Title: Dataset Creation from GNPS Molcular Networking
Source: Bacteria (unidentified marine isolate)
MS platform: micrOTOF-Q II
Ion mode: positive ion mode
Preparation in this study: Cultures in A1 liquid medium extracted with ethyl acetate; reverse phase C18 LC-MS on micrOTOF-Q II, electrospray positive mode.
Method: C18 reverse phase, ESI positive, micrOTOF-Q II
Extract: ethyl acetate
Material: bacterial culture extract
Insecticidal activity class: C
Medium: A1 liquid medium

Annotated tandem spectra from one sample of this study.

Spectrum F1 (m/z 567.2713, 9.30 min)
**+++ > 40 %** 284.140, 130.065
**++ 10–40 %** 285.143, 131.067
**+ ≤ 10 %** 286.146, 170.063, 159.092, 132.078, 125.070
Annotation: Ion formula C32H35N6O4+; adduct and structure open. Class: Carboxylic acids and derivatives. Estimated probability 1.00.
Peaks:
m/z 130.065 C9H8N+

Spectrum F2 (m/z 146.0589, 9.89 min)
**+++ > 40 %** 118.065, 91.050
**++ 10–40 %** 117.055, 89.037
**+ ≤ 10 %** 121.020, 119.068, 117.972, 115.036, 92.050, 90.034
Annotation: Ion formula C9H8NO+; adduct and structure open. Estimated probability 1.00.
Peaks:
m/z 118.065 C8H8N+ (loss of CO)
m/z 92.050 C6H6N+ (loss of C3H2O)
m/z 89.037 C7H5+ (loss of C2H3NO)

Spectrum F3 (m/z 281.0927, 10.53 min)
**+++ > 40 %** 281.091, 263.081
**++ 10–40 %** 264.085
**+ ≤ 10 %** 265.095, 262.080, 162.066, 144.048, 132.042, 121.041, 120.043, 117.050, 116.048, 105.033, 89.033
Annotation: Tentative composition C16H13N2O3+. Estimated probability 0.63.
Peaks:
m/z 281.091 C16H13N2O3+ precursor
m/z 263.081 C16H11N2O2+ (loss of H2O)
m/z 120.043 C7H6NO+ (loss of C9H7NO2)
m/z 116.048 C8H6N+ (loss of C8H7NO3)
m/z 105.033 C7H5O+ (loss of C9H8N2O2)

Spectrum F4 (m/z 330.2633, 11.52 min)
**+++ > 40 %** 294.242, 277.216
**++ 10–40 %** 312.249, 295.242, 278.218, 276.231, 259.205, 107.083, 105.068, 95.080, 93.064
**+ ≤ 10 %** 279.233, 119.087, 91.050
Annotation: Ion formula C18H36NO4+; adduct and structure open. Estimated probability 0.96.
Peaks:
m/z 312.249 C18H34NO3+ (loss of H2O)
m/z 294.242 C18H32NO2+ (loss of 2 H2O)
m/z 277.216 C18H29O2+ (loss of 2 H2O + NH3)
m/z 276.231 C18H30NO+ (loss of 3 H2O)
m/z 259.205 C18H27O+ (loss of H9NO3)
m/z 105.068 C8H9+

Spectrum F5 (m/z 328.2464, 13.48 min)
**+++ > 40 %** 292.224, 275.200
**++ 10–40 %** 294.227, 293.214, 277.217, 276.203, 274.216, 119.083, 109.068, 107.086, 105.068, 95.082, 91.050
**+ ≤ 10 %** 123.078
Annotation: Ion formula C18H34NO4+; adduct and structure open. Estimated probability 0.98.
Peaks:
m/z 292.224 C18H30NO2+ (loss of 2 H2O)
m/z 275.200 C18H27O2+ (loss of 2 H2O + NH3)
m/z 274.216 C18H28NO+ (loss of 3 H2O)
m/z 123.078 C8H11O+
m/z 119.083 C9H11+
m/z 107.086 C8H11+
m/z 105.068 C8H9+
